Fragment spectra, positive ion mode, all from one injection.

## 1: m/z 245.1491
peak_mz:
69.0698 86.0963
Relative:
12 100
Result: Ion C11H21N2O4+, likely [M+H]+ of C11H20N2O4; structure open. Estimated probability 0.97. It comes off at 164 s. Energy setting: 50.
Peaks: m/z 69.0698 C5H9+ | m/z 86.0963 C5H12N+

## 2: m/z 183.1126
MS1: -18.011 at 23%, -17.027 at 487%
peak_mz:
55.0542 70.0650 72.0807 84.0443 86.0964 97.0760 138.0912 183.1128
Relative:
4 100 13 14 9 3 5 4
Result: Composition C9H15N2O2+; not identified further. Estimated probability 0.97. It comes off at 168 s. Energy setting: 50.
Peaks: m/z 55.0542 C4H7+ | m/z 70.0650 C4H8N+ | m/z 72.0807 C4H10N+ | m/z 84.0443 C4H6NO+ | m/z 86.0964 C5H12N+ | m/z 138.0912 C8H12NO+ | m/z 183.1128 C9H15N2O2+ (precursor)

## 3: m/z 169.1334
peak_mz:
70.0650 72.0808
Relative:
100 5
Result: Composition C9H17N2O+; not identified further. May be an in-source fragment. Estimated probability 1.00. It comes off at 162 s. Energy setting: 50.
Peaks: m/z 70.0650 C4H8N+ | m/z 72.0808 C4H10N+

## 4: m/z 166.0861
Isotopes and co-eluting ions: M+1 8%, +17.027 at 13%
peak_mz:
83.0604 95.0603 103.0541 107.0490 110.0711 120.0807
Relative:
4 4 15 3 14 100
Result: Composition C9H12NO2+; not identified further. Likely class: Carboxylic acids and derivatives. May be an in-source fragment. Estimated probability 1.00. It comes off at 171 s. Energy setting: 50.
Peaks: m/z 103.0541 C8H7+ | m/z 120.0807 C8H10N+

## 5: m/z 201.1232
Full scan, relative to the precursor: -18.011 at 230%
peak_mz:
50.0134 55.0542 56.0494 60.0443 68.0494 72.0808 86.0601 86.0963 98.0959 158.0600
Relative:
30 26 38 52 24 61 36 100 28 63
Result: Composition C9H17N2O3+; not identified further. Estimated probability 0.90. It comes off at 163 s. Energy setting: 50.
Peaks: m/z 55.0542 C4H7+ | m/z 56.0494 C3H6N+ | m/z 60.0443 C2H6NO+ | m/z 68.0494 C4H6N+ | m/z 72.0808 C4H10N+ | m/z 86.0601 C4H8NO+ | m/z 86.0963 C5H12N+ | m/z 98.0959 C6H12N+

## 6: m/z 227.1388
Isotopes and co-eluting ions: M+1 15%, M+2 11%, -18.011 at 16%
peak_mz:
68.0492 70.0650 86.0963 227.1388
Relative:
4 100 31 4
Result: Ion C11H19N2O3+, likely [M+H]+ of C11H18N2O3; structure open. Likely class: Carboxylic acids and derivatives. Estimated probability 0.91. It comes off at 154 s. Energy setting: 50.
Structure candidates for C11H18N2O3 [M+H]+, most likely first: CCC(C)C1NC(=O)C2C(O)CCN2C1=O (0.08) | CCC(C)C1NC(=O)C2CCC(O)N2C1=O (0.05) | cyclo(2-Hydroxy-Pro-Leu), CC(C)CC1NC(=O)C2(O)CCCN2C1=O (0.04) | Staphyloamide A, CCC(C)C1NC(=O)C2(O)CCCN2C1=O (0.04) | CC(C)CC1NC(=O)C2C(O)CCN2C1=O (0.03) | something else (0.76)
Peaks: m/z 68.0492 C4H6N+ | m/z 70.0650 C4H8N+ | m/z 86.0963 C5H12N+ | m/z 227.1388 C11H19N2O3+ (precursor)

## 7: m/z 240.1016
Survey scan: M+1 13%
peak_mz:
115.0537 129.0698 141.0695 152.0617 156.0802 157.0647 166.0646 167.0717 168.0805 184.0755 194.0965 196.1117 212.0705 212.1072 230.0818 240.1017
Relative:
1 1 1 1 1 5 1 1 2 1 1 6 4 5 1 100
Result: Composition C15H14NO2+; not identified further. Estimated probability 0.99. It comes off at 179 s. Energy setting: 50.
Peaks: m/z 115.0537 C9H7+ | m/z 129.0698 C10H9+ | m/z 141.0695 C11H9+ | m/z 156.0802 C11H10N+ | m/z 157.0647 C11H9O+ | m/z 166.0646 C12H8N+ | m/z 168.0805 C12H10N+ | m/z 184.0755 C12H10NO+ | m/z 194.0965 C14H12N+ | m/z 196.1117 C14H14N+ | m/z 212.0705 C13H10NO2+ | m/z 212.1072 C14H14NO+ | m/z 240.1017 C15H14NO2+ (precursor)

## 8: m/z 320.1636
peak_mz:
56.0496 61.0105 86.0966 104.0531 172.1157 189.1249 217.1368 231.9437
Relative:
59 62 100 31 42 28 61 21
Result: Ion C13H26N3O4S+, likely [M+H]+ of C13H25N3O4S; structure open. Likely class: Carboxylic acids and derivatives. Estimated probability 0.99. It comes off at 187 s. Energy setting: 50.
Structure candidates for C13H25N3O4S [M+H]+, most likely first: Met-Ile-Gly, CCC(C)C(NC(=O)C(N)CCSC)C(=O)NCC(=O)O (0.35) | Met-Leu-Gly, CSCCC(N)C(=O)NC(CC(C)C)C(=O)NCC(=O)O (0.08) | something else (0.57)
Peaks: m/z 56.0496 C3H6N+ | m/z 61.0105 C2H5S+ | m/z 86.0966 C5H12N+ | m/z 104.0531 C4H10NS+ | m/z 172.1157 C9H18NS+ | m/z 217.1368 C10H21N2OS+

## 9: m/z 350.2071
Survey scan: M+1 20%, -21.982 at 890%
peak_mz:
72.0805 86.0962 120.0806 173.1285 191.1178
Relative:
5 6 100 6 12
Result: Ion C18H28N3O4+, likely [M+H]+ of C18H27N3O4; structure open. Estimated probability 0.99. It comes off at 180 s. Energy setting: 50.
Structure candidates for C18H27N3O4 [M+H]+, most likely first: Ala-Phe-Leu, CC(C)CC(NC(=O)C(Cc1ccccc1)NC(=O)C(C)N)C(=O)O (0.11) | Ala-Phe-Ile, CCC(C)C(NC(=O)C(Cc1ccccc1)NC(=O)C(C)N)C(=O)O (0.06) | something else (0.83)
Peaks: m/z 72.0805 C4H10N+ | m/z 86.0962 C5H12N+ | m/z 120.0806 C8H10N+ | m/z 173.1285 C8H17N2O2+ | m/z 191.1178 C11H15N2O+

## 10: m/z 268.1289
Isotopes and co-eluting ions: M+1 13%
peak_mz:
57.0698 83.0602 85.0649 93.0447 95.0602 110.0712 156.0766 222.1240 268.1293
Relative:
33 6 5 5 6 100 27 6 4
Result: Ion C12H18N3O4+, likely [M+H]+ of C12H17N3O4; structure open. Likely class: Carboxylic acids and derivatives. Estimated probability 0.95. It comes off at 157 s. Energy setting: 50.
Peaks: m/z 57.0698 C4H9+ | m/z 83.0602 C4H7N2+ | m/z 85.0649 C5H9O+ | m/z 93.0447 C5H5N2+ | m/z 95.0602 C5H7N2+ | m/z 110.0712 C5H8N3+ | m/z 156.0766 C6H10N3O2+ | m/z 222.1240 C11H16N3O2+ | m/z 268.1293 C12H18N3O4+ (precursor)

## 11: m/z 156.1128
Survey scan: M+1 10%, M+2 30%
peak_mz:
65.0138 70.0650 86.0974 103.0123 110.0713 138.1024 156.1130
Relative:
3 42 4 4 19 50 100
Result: Ion C7H14N3O+, likely [M+H]+ of C7H13N3O; structure open. Estimated probability 0.97. It comes off at 174 s. Energy setting: 50.
Peaks: m/z 65.0138 C3HN2+ | m/z 70.0650 C4H8N+ | m/z 110.0713 C5H8N3+ | m/z 138.1024 C7H12N3+ | m/z 156.1130 C7H14N3O+ (precursor)

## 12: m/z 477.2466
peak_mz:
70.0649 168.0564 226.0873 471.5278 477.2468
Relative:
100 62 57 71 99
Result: Ion C22H38KN4O5+, likely [M+K]+ of C22H38N4O5; structure open. This ion alone may not settle the call. Estimated probability 0.92. It comes off at 153 s. Energy setting: 50.
Peaks: m/z 70.0649 C4H8N+ | m/z 226.0873 C12H15KN2+• | m/z 477.2468 C22H38KN4O5+ (precursor)

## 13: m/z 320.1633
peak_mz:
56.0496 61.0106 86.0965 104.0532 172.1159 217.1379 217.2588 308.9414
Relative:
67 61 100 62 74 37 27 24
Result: Ion C13H26N3O4S+, likely [M+H]+ of C13H25N3O4S; structure open. Likely class: Carboxylic acids and derivatives. Estimated probability 0.98. It comes off at 164 s. Energy setting: 50.
Structure candidates for C13H25N3O4S [M+H]+, most likely first: Met-Ile-Gly, CCC(C)C(NC(=O)C(N)CCSC)C(=O)NCC(=O)O (0.35) | Met-Leu-Gly, CSCCC(N)C(=O)NC(CC(C)C)C(=O)NCC(=O)O (0.08) | something else (0.57)
Peaks: m/z 56.0496 C3H6N+ | m/z 61.0106 C2H5S+ | m/z 86.0965 C5H12N+ | m/z 104.0532 C4H10NS+ | m/z 172.1159 C9H18NS+

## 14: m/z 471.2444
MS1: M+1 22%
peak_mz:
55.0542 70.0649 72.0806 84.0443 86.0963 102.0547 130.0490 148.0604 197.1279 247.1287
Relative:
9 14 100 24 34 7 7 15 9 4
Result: Composition C21H35N4O8+; not identified further. Estimated probability 0.90. It comes off at 177 s. Energy setting: 50.
Peaks: m/z 55.0542 C4H7+ | m/z 70.0649 C4H8N+ | m/z 72.0806 C4H10N+ | m/z 84.0443 C4H6NO+ | m/z 86.0963 C5H12N+ | m/z 102.0547 C4H8NO2+ | m/z 130.0490 C5H8NO3+ | m/z 148.0604 C5H10NO4+ | m/z 197.1279 C10H17N2O2+ | m/z 247.1287 C10H19N2O5+

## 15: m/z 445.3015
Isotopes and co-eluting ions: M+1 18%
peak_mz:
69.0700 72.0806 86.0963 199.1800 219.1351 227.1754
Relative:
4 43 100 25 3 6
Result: Ion C21H41N4O6+, likely [M+H]+ of C21H40N4O6; structure open. Estimated probability 0.99. It comes off at 184 s. Energy setting: 50.
Peaks: m/z 72.0806 C4H10N+ | m/z 86.0963 C5H12N+ | m/z 199.1800 C11H23N2O+ | m/z 227.1754 C12H23N2O2+

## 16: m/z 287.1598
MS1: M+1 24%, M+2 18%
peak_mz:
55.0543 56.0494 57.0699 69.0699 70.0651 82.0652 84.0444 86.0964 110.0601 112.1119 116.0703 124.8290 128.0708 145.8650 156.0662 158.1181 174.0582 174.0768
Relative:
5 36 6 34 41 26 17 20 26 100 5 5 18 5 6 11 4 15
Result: Composition C13H23N2O5+; not identified further. Likely class: Carboxylic acids and derivatives. Estimated probability 0.92. It comes off at 154 s. Energy setting: 50.
Peaks: m/z 55.0543 C4H7+ | m/z 56.0494 C3H6N+ | m/z 57.0699 C4H9+ | m/z 69.0699 C5H9+ | m/z 70.0651 C4H8N+ | m/z 82.0652 C5H8N+ | m/z 84.0444 C4H6NO+ | m/z 86.0964 C5H12N+ | m/z 110.0601 C6H8NO+ | m/z 112.1119 C7H14N+ | m/z 116.0703 C5H10NO2+ | m/z 128.0708 C6H10NO2+ | m/z 156.0662 C7H10NO3+ | m/z 158.1181 C8H16NO2+ | m/z 174.0768 C7H12NO4+

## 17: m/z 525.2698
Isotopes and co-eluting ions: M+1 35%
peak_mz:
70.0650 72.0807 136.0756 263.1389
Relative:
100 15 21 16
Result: Composition C28H37N4O6+; not identified further. Likely class: Carboxylic acids and derivatives. Estimated probability 0.97. It comes off at 183 s. Energy setting: 50.
Structure candidates, most likely first: CC(C)C(NC(=O)C(N)Cc1ccc(O)cc1)C(=O)N1CCCC1C(=O)NC(Cc1ccccc1)C(=O)O as [M+H]+ (in silico) (0.08) | Prolylyphenylalanine, O=C(O)C(Cc1ccccc1)NC(=O)C1CCCN1 as [2M+H]+ (0.04) | something else (0.88)
Peaks: m/z 70.0650 C4H8N+ | m/z 72.0807 C4H10N+ | m/z 136.0756 C8H10NO+ | m/z 263.1389 C14H19N2O3+

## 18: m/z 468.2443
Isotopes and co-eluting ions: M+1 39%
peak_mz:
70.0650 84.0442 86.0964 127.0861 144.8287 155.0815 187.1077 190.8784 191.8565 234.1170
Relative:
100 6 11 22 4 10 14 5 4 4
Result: Composition C21H34N5O7+; not identified further. Likely class: Polypeptides. Estimated probability 0.99. It comes off at 159 s. Energy setting: 50.
Peaks: m/z 70.0650 C4H8N+ | m/z 84.0442 C4H6NO+ | m/z 86.0964 C5H12N+ | m/z 127.0861 C6H11N2O+ | m/z 155.0815 C7H11N2O2+ | m/z 187.1077 C8H15N2O3+

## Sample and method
Sample origin: Escherichia coli
MS platform: Thermo Orbitrap Exploris 240
Strain: clinical isolate
Material: culture supernatant
Treatment: untreated growth control
Time: 2 h
Sample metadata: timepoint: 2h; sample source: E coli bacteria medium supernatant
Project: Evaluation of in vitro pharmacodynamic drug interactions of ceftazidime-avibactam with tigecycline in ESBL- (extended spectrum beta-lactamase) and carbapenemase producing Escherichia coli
